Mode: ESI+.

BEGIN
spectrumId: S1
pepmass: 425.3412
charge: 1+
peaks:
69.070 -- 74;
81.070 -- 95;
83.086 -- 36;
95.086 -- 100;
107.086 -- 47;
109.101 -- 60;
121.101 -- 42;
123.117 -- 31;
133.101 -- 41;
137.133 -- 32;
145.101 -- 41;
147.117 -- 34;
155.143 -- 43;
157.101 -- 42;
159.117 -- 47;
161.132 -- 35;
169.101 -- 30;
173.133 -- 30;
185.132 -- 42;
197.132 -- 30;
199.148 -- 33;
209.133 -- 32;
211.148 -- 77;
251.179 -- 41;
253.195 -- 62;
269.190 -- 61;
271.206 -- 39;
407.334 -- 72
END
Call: Not annotated. It comes off at 4.4 min.

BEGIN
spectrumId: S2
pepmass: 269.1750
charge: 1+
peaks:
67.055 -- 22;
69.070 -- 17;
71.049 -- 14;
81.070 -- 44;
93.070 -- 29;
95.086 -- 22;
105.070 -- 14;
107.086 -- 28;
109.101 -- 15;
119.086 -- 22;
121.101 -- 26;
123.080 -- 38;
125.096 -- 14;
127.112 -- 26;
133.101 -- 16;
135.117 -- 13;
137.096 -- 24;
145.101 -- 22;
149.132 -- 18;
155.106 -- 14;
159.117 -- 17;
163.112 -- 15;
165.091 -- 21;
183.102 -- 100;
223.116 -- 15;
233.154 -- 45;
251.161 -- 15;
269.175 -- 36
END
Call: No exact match. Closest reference: 1-methyl-4-(6-methylhept-5-en-2-yl)-2,3-dioxabicyclo[2.2.2]oct-5-ene, CC(C)=CCCC(C)C12C=CC(C)(CC1)OO2 ([M+H]+ 237.1849), shifted by +31.9898 (+O2). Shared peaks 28, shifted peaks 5. Formula C15H24O4, [M+H]+. The scaffold is a hypothesis. It comes off at 3.7 min.
Peak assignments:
- 67.055 C5H7+
- 69.070 C5H9+
- 71.049 C4H7O+
- 81.070 C6H9+
- 93.070 C7H9+
- 95.086 C7H11+
- 105.070 C8H9+
- 107.086 C8H11+
- 109.101 C8H13+
- 119.086 C9H11+
- 123.080 C8H11O+
- 125.096 C8H13O+
- 149.132 C11H17+
- 155.106 C9H15O2+
- 159.117 C12H15+
- 163.112 C11H15O+
- 165.091 C10H13O2+
- 183.102 C10H15O3+ loss of C5H10O
- 233.154 C15H21O2+ loss of 2 H2O
- 269.175 C15H25O4+ precursor

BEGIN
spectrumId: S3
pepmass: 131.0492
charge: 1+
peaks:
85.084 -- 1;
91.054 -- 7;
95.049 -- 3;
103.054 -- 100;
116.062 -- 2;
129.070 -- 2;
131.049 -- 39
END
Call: The ion is C9H7O+. It comes off at 3.8 min.
Ranked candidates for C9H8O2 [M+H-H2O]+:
- 0.30 Cinnamic acid, O=C(O)C=Cc1ccccc1
- 0.70 none of these
Peak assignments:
- 103.054 C8H7+ loss of CO
- 131.049 C9H7O+ precursor

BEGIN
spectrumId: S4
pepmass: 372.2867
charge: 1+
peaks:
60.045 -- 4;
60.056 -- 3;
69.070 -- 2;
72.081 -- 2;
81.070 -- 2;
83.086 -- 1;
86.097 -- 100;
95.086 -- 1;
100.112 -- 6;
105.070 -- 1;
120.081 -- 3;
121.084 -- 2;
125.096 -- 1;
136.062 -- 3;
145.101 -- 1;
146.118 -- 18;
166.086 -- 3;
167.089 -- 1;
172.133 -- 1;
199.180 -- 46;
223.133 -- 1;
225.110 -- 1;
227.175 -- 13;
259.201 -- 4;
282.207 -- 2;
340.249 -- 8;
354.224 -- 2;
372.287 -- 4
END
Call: Ion C19H38N3O4+, likely [M+H]+ of C19H37N3O4; structure open. It comes off at 3.9 min.
Peak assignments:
- 86.097 C5H12N+
- 100.112 C6H14N+
- 146.118 C7H16NO2+
- 199.180 C11H23N2O+
- 227.175 C12H23N2O2+
- 372.287 C19H38N3O4+ precursor

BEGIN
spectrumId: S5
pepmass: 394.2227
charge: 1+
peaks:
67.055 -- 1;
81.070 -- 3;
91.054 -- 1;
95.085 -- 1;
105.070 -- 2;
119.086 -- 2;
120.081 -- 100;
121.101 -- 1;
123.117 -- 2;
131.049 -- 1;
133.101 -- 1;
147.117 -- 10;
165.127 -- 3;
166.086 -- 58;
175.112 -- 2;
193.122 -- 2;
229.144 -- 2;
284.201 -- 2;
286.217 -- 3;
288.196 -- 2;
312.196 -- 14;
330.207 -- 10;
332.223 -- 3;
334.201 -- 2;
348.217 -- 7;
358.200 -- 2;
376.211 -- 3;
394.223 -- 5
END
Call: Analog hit: 3-hydroxyundecanoyl phenylalanine | CCCCCCCCC(O)CC(=O)NC(Cc1ccccc1)C(=O)O | [M+H]+ | delta +43.9898 | +CO2. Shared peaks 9, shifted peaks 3. That gives C21H31NO6 ([M+H]+). Most simply a carboxyl group added, position undetermined. The formula is firmer than the structure. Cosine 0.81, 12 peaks. It comes off at 4.2 min.
Peak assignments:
- 67.055 C5H7+
- 81.070 C6H9+
- 95.085 C7H11+
- 120.081 C8H10N+
- 131.049 C9H7O+
- 166.086 C9H12NO2+
- 193.122 C12H17O2+
- 286.217 C19H28NO+
- 330.207 C20H28NO3+ loss of CH2O2 + H2O
- 332.223 C20H30NO3+ loss of CH2O3
- 348.217 C20H30NO4+ loss of CH2O2
- 376.211 C21H30NO5+ loss of H2O
- 394.223 C21H32NO6+ precursor

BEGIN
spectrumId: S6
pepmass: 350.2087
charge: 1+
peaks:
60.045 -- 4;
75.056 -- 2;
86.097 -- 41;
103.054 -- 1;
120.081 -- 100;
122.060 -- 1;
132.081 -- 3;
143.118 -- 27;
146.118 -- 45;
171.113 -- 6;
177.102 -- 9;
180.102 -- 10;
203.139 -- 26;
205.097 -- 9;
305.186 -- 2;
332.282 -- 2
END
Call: Ion C18H28N3O4+, likely [M+H]+ of C18H27N3O4; structure open. It comes off at 3.4 min.
Peak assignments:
- 60.045 C2H6NO+
- 86.097 C5H12N+
- 120.081 C8H10N+
- 143.118 C7H15N2O+
- 146.118 C7H16NO2+
- 171.113 C8H15N2O2+
- 177.102 C10H13N2O+
- 180.102 C10H14NO2+
- 203.139 C9H19N2O3+
- 205.097 C11H13N2O2+

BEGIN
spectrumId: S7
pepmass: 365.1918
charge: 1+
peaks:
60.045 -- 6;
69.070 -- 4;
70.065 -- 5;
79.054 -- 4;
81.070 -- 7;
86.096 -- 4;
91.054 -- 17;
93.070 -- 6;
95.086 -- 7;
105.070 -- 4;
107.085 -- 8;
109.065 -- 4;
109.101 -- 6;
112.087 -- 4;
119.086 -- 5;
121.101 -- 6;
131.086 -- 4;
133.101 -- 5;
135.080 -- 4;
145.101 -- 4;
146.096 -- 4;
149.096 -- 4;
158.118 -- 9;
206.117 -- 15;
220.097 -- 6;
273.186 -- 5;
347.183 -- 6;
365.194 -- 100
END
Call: Formula C15H28N2O8 ([M+H]+), rings plus double bonds: 3. No structure assigned. It comes off at 3.7 min.
Peak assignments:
- 60.045 C2H6NO+
- 69.070 C5H9+
- 70.065 C4H8N+
- 79.054 C6H7+
- 81.070 C6H9+
- 86.096 C5H12N+
- 91.054 C7H7+
- 93.070 C7H9+
- 95.086 C7H11+
- 105.070 C8H9+
- 107.085 C8H11+
- 109.065 C7H9O+
- 109.101 C8H13+
- 119.086 C9H11+
- 135.080 C9H11O+
- 146.096 C10H12N+
- 149.096 C10H13O+
- 158.118 C8H16NO2+
- 206.117 C12H16NO2+
- 220.097 C12H14NO3+
- 365.194 C15H29N2O8+ precursor

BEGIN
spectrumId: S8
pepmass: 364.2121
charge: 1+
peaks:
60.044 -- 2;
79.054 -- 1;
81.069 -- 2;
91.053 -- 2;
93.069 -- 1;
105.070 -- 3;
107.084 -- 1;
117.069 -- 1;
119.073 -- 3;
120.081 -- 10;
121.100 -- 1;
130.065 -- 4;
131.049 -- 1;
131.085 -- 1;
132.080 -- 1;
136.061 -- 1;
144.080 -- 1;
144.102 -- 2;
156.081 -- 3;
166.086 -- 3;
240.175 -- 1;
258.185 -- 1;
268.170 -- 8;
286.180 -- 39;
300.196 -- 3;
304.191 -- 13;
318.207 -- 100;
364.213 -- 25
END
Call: Ion C20H30NO5+, likely [M+H]+ of C20H29NO5; structure open. It comes off at 4.0 min.
Peak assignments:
- 120.081 C8H10N+
- 130.065 C9H8N+
- 268.170 C18H22NO+ loss of C2H8O4
- 286.180 C18H24NO2+ loss of C2H6O3
- 304.191 C18H26NO3+ loss of C2H4O2
- 318.207 C19H28NO3+ loss of CH2O2
- 364.213 C20H30NO5+ precursor

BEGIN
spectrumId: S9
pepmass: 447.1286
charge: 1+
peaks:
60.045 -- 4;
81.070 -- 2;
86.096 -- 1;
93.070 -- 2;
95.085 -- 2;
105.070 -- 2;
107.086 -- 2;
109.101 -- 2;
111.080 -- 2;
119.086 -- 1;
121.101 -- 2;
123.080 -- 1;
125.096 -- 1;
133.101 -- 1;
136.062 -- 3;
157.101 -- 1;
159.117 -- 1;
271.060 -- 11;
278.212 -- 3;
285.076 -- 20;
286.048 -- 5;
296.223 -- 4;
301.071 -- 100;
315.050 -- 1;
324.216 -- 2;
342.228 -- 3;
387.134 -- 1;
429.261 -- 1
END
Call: Ion C22H23O10+, likely [M+H]+ of C22H22O10; structure open. It comes off at 3.9 min.
Peak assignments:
- 271.060 C15H11O5+
- 285.076 C16H13O5+
- 301.071 C16H13O6+

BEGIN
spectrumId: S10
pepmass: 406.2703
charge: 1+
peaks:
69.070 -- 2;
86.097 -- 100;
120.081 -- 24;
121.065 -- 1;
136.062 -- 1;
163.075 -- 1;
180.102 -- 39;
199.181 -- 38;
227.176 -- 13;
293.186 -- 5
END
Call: Ion C22H36N3O4+, likely [M+H]+ of C22H35N3O4; structure open. Class: Polypeptides. It comes off at 4.0 min.
Ranked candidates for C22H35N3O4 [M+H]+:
- 0.19 COC(=O)C(Cc1ccccc1)NC(=O)C(CC(C)C)NC(=O)C(N)CC(C)C (in silico)
- 0.81 none of these
Peak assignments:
- 86.097 C5H12N+
- 120.081 C8H10N+
- 180.102 C10H14NO2+
- 199.181 C11H23N2O+
- 227.176 C12H23N2O2+
- 293.186 C16H25N2O3+

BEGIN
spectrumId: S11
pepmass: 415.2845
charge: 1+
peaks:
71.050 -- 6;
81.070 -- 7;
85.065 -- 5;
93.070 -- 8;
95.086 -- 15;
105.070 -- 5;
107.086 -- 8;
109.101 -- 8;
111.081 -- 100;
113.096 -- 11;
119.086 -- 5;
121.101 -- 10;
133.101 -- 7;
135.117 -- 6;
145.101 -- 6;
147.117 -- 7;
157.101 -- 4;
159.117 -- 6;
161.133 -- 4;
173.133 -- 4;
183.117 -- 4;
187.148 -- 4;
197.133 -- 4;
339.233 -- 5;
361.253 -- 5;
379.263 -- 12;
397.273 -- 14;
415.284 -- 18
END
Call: The ion is C26H39O4+. It comes off at 4.1 min.
Peak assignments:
- 71.050 C4H7O+
- 81.070 C6H9+
- 85.065 C5H9O+
- 93.070 C7H9+
- 95.086 C7H11+
- 105.070 C8H9+
- 107.086 C8H11+
- 109.101 C8H13+
- 111.081 C7H11O+
- 113.096 C7H13O+
- 119.086 C9H11+
- 157.101 C12H13+
- 159.117 C12H15+
- 183.117 C14H15+
- 187.148 C14H19+
- 197.133 C15H17+
- 339.233 C23H31O2+ loss of C3H8O2
- 361.253 C26H33O+ loss of 3 H2O
- 379.263 C26H35O2+ loss of 2 H2O
- 397.273 C26H37O3+ loss of H2O
- 415.284 C26H39O4+ precursor

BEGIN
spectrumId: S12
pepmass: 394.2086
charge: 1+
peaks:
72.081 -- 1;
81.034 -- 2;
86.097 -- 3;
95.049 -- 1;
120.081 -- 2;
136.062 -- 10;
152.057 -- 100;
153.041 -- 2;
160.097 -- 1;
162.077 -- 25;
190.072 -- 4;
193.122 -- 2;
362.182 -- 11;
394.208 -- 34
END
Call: Ion C18H28N5O5+, likely [M+H]+ of C18H27N5O5; structure open. Class: Purine nucleosides. It comes off at 3.7 min.
Ranked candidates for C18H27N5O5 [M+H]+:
- 0.15 CCCCCCCC(=O)Nc1nc2c(ncn2C2CC(O)C(CO)O2)c(=O)[nH]1 (in silico)
- 0.04 CCCCCCCC(=O)C1(n2cnc3c(=O)[nH]c(N)nc32)CC(O)C(CO)O1
- 0.04 Nc1nc2c(ncn2CCC(CO)(CO)COC(=O)C2CCCCC2)c(=O)[nH]1
- 0.77 none of these
Peak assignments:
- 136.062 C5H6N5+
- 152.057 C5H6N5O+
- 162.077 C7H8N5+
- 362.182 C17H24N5O4+ loss of CH4O
- 394.208 C18H28N5O5+ precursor

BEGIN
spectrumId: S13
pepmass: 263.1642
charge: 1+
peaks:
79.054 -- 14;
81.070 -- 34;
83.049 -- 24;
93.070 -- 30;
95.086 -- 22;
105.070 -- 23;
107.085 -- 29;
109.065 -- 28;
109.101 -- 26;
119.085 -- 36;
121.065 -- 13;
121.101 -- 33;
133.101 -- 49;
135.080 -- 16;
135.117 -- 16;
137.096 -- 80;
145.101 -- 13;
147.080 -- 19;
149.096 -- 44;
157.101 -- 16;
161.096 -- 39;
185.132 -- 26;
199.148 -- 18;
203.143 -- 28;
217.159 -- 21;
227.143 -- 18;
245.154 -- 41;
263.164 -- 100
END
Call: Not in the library, but it fragments like Isopetasol (CC(C)=C1CC2(C)C(=CC1=O)CCC(O)C2C) offset by +27.9949 = +CO. (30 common, 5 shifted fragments) That gives C16H22O3 ([M+H]+). The link is tentative. It comes off at 3.7 min.
Peak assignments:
- 79.054 C6H7+
- 81.070 C6H9+
- 83.049 C5H7O+
- 93.070 C7H9+
- 95.086 C7H11+
- 105.070 C8H9+
- 107.085 C8H11+
- 109.065 C7H9O+
- 109.101 C8H13+
- 119.085 C9H11+
- 121.065 C8H9O+
- 135.080 C9H11O+
- 137.096 C9H13O+
- 147.080 C10H11O+
- 149.096 C10H13O+
- 157.101 C12H13+
- 161.096 C11H13O+
- 199.148 C15H19+ loss of CH2O2 + H2O
- 203.143 C14H19O+ loss of C2H4O2
- 217.159 C15H21O+ loss of CH2O2
- 227.143 C16H19O+ loss of 2 H2O
- 245.154 C16H21O2+ loss of H2O
- 263.164 C16H23O3+ precursor

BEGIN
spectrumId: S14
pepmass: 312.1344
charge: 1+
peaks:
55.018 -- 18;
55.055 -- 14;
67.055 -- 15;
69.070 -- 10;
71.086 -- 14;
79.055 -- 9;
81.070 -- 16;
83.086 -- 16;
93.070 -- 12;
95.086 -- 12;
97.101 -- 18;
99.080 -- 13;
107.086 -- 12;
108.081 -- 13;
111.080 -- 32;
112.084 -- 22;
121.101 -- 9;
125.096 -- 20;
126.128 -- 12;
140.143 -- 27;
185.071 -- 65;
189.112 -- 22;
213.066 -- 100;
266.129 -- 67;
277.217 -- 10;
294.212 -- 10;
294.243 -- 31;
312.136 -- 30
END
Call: Ion C17H18N3O3+, likely [M+H]+ of C17H17N3O3; structure open. It comes off at 4.4 min.
Ranked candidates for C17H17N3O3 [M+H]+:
- 0.26 Imazaquin, CC(C)C1(C)NC(c2nc3ccccc3cc2C(=O)O)=NC1=O
- 0.05 CCCCn1c(O)c(C=C2C=Nc3ccccc32)c(=O)[nH]c1=O
- 0.69 none of these
Peak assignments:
- 55.018 C3H3O+
- 55.055 C4H7+
- 67.055 C5H7+
- 69.070 C5H9+
- 71.086 C5H11+
- 79.055 C6H7+
- 81.070 C6H9+
- 83.086 C6H11+
- 93.070 C7H9+
- 95.086 C7H11+
- 97.101 C7H13+
- 99.080 C6H11O+
- 107.086 C8H11+
- 108.081 C7H10N+
- 111.080 C7H11O+
- 125.096 C8H13O+
- 185.071 C11H9N2O+
- 213.066 C12H9N2O2+ loss of C5H9NO
- 266.129 C16H16N3O+ loss of CH2O2
- 312.136 C17H18N3O3+ precursor

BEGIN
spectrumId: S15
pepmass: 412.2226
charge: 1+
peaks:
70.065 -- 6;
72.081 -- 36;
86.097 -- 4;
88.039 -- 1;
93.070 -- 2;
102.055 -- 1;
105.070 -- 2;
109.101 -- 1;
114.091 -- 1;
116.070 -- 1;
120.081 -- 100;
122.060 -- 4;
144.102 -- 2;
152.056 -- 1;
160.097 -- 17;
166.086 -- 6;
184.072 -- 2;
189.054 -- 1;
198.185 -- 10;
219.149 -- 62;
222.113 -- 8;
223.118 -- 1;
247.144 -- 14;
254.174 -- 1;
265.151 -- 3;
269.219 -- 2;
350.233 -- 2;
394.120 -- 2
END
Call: Ion C23H30N3O4+, likely [M+H]+ of C23H29N3O4; structure open. It comes off at 3.4 min.
Ranked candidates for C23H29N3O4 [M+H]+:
- 0.30 Val-Phe-Phe, CC(C)C(N)C(=O)NC(Cc1ccccc1)C(=O)NC(Cc1ccccc1)C(=O)O
- 0.04 Phe-Val-Phe, CC(C)C(NC(=O)C(N)Cc1ccccc1)C(=O)NC(Cc1ccccc1)C(=O)O
- 0.66 none of these
Peak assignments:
- 70.065 C4H8N+
- 72.081 C4H10N+
- 120.081 C8H10N+
- 160.097 C7H14NO3+
- 166.086 C9H12NO2+
- 198.185 C12H24NO+
- 219.149 C13H19N2O+
- 222.113 C12H16NO3+
- 247.144 C14H19N2O2+

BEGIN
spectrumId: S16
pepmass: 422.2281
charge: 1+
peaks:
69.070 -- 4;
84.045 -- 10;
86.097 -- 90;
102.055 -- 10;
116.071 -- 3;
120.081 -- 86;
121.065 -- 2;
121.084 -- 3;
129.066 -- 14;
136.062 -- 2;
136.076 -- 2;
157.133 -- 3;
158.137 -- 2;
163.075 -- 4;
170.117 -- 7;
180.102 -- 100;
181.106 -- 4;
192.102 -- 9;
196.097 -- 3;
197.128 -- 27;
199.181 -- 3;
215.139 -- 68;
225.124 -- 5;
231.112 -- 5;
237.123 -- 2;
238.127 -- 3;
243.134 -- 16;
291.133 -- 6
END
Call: Ion C21H32N3O6+, likely [M+H]+ of C21H31N3O6; structure open. Class: Polypeptides. It comes off at 3.4 min.
Peak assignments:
- 69.070 C5H9+
- 84.045 C4H6NO+
- 86.097 C5H12N+
- 102.055 C4H8NO2+
- 120.081 C8H10N+
- 129.066 C5H9N2O2+
- 163.075 C10H11O2+
- 170.117 C9H16NO2+
- 180.102 C10H14NO2+
- 192.102 C11H14NO2+
- 197.128 C10H17N2O2+
- 215.139 C10H19N2O3+
- 225.124 C11H17N2O3+
- 231.112 C13H15N2O2+
- 243.134 C11H19N2O4+

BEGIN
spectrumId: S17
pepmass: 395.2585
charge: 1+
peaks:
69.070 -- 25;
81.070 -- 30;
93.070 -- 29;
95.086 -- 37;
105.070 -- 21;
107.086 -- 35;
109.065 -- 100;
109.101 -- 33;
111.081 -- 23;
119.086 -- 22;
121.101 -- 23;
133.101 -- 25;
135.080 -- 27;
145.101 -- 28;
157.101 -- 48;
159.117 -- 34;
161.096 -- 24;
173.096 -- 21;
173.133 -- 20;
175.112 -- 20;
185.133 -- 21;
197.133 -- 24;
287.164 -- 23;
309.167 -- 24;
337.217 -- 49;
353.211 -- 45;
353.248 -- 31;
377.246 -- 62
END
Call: The ion is C26H35O3+. It comes off at 4.1 min.
Peak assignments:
- 69.070 C5H9+
- 81.070 C6H9+
- 93.070 C7H9+
- 95.086 C7H11+
- 105.070 C8H9+
- 107.086 C8H11+
- 109.065 C7H9O+
- 109.101 C8H13+
- 111.081 C7H11O+
- 119.086 C9H11+
- 135.080 C9H11O+
- 157.101 C12H13+
- 159.117 C12H15+
- 161.096 C11H13O+
- 173.096 C12H13O+
- 173.133 C13H17+
- 175.112 C12H15O+
- 185.133 C14H17+
- 197.133 C15H17+
- 287.164 C18H23O3+
- 337.217 C23H29O2+ loss of C3H6O
- 353.211 C23H29O3+ loss of C3H6
- 353.248 C24H33O2+ loss of C2H2O

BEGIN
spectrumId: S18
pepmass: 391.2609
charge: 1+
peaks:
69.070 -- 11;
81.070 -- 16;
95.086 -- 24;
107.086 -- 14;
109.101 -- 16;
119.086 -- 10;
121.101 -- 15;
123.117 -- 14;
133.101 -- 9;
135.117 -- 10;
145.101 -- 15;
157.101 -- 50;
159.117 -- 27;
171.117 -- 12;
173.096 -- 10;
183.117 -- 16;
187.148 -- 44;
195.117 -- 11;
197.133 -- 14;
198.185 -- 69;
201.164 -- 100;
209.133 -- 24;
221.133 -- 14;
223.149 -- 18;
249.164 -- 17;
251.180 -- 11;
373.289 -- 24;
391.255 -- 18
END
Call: The ion is C25H36NaO2+. Another ion of the same compound would help confirm this. It comes off at 4.3 min.
Peak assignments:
- 69.070 C5H9+
- 81.070 C6H9+
- 95.086 C7H11+
- 107.086 C8H11+
- 109.101 C8H13+
- 119.086 C9H11+
- 123.117 C9H15+
- 157.101 C12H13+
- 159.117 C12H15+
- 171.117 C13H15+
- 173.096 C12H13O+
- 183.117 C14H15+
- 187.148 C14H19+
- 195.117 C15H15+
- 197.133 C15H17+
- 201.164 C15H21+
- 209.133 C16H17+
- 221.133 C17H17+
- 223.149 C17H19+
- 249.164 C19H21+
- 251.180 C19H23+

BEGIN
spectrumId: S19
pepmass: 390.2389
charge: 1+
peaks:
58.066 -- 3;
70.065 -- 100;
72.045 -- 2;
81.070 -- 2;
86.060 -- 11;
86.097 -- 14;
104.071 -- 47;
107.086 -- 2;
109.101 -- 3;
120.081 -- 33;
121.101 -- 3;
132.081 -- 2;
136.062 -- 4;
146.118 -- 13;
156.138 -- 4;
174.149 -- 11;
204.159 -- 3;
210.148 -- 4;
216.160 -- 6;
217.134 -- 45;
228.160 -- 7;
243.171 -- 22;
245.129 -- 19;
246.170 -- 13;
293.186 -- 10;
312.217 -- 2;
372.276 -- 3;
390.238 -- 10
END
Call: Ion C21H32N3O4+, likely [M+H]+ of C21H31N3O4; structure open. Class: Polypeptides. It comes off at 3.7 min.
Ranked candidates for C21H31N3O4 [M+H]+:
- 0.12 COC(=O)C(CC(C)C)NC(=O)C1CCCN1C(=O)C(N)Cc1ccccc1 (in silico)
- 0.06 CCC(C)C(NC(=O)C1CCCN1C(=O)C(N)Cc1ccccc1)C(=O)OC (in silico)
- 0.82 none of these
Peak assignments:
- 70.065 C4H8N+
- 86.060 C4H8NO+
- 86.097 C5H12N+
- 104.071 C4H10NO2+
- 120.081 C8H10N+
- 146.118 C7H16NO2+
- 156.138 C9H18NO+
- 174.149 C9H20NO2+
- 216.160 C11H22NO3+
- 217.134 C13H17N2O+
- 228.160 C12H22NO3+
- 243.171 C12H23N2O3+
- 245.129 C14H17N2O2+
- 246.170 C12H24NO4+
- 293.186 C16H25N2O3+ loss of C5H7NO
- 390.238 C21H32N3O4+ precursor

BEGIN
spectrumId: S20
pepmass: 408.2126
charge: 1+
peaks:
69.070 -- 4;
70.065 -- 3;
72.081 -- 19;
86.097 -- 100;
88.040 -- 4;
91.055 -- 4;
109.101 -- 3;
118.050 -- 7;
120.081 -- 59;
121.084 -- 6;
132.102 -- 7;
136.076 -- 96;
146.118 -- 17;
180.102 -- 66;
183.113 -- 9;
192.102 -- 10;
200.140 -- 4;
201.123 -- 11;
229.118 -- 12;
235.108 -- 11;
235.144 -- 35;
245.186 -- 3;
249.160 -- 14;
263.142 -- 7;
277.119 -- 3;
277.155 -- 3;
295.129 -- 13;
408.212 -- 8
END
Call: Ion C20H30N3O6+, likely [M+H]+ of C20H29N3O6; structure open. It comes off at 3.4 min.
Peak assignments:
- 72.081 C4H10N+
- 86.097 C5H12N+
- 88.040 C3H6NO2+
- 118.050 C4H8NO3+
- 120.081 C8H10N+
- 132.102 C6H14NO2+
- 136.076 C8H10NO+
- 146.118 C7H16NO2+
- 180.102 C10H14NO2+
- 183.113 C9H15N2O2+
- 192.102 C11H14NO2+
- 200.140 C9H18N3O2+
- 201.123 C9H17N2O3+
- 229.118 C10H17N2O4+
- 235.108 C12H15N2O3+
- 235.144 C13H19N2O2+
- 249.160 C14H21N2O2+
- 263.142 C19H19O+
- 295.129 C14H19N2O5+
- 408.212 C20H30N3O6+ precursor

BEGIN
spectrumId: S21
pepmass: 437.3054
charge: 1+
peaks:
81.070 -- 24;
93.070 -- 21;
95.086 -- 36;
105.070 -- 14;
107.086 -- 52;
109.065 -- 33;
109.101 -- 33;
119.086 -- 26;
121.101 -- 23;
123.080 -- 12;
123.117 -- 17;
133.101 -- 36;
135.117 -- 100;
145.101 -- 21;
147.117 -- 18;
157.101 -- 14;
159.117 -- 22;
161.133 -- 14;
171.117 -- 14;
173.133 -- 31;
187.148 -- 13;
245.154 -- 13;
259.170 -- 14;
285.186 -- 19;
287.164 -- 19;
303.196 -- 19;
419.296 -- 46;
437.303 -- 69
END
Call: The ion is C29H41O3+. It comes off at 4.2 min.
Peak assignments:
- 81.070 C6H9+
- 93.070 C7H9+
- 95.086 C7H11+
- 105.070 C8H9+
- 107.086 C8H11+
- 109.065 C7H9O+
- 109.101 C8H13+
- 119.086 C9H11+
- 123.080 C8H11O+
- 123.117 C9H15+
- 157.101 C12H13+
- 159.117 C12H15+
- 161.133 C12H17+
- 171.117 C13H15+
- 173.133 C13H17+
- 187.148 C14H19+
- 245.154 C16H21O2+
- 259.170 C17H23O2+
- 285.186 C19H25O2+
- 287.164 C18H23O3+
- 303.196 C19H27O3+
- 419.296 C29H39O2+ loss of H2O
- 437.303 C29H41O3+ precursor

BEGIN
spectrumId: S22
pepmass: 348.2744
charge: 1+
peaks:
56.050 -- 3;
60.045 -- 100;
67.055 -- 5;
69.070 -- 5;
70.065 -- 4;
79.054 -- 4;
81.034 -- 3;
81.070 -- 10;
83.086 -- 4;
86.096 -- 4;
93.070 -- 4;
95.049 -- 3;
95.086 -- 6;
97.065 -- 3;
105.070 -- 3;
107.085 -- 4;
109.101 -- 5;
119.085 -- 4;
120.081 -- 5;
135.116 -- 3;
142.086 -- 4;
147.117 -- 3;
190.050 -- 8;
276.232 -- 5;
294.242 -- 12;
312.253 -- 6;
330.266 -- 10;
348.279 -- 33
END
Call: The ion is C18H38NO5+. It comes off at 4.3 min.
Peak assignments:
- 60.045 C2H6NO+
- 67.055 C5H7+
- 69.070 C5H9+
- 70.065 C4H8N+
- 79.054 C6H7+
- 81.070 C6H9+
- 93.070 C7H9+
- 95.086 C7H11+
- 107.085 C8H11+
- 109.101 C8H13+
- 120.081 C8H10N+
- 142.086 C7H12NO2+
- 276.232 C18H30NO+ loss of H8O4
- 294.242 C18H32NO2+ loss of 3 H2O
- 312.253 C18H34NO3+ loss of 2 H2O
- 348.279 C18H38NO5+ precursor

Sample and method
Source given for the study: environmental samples
MS platform: Q Exactive
Method: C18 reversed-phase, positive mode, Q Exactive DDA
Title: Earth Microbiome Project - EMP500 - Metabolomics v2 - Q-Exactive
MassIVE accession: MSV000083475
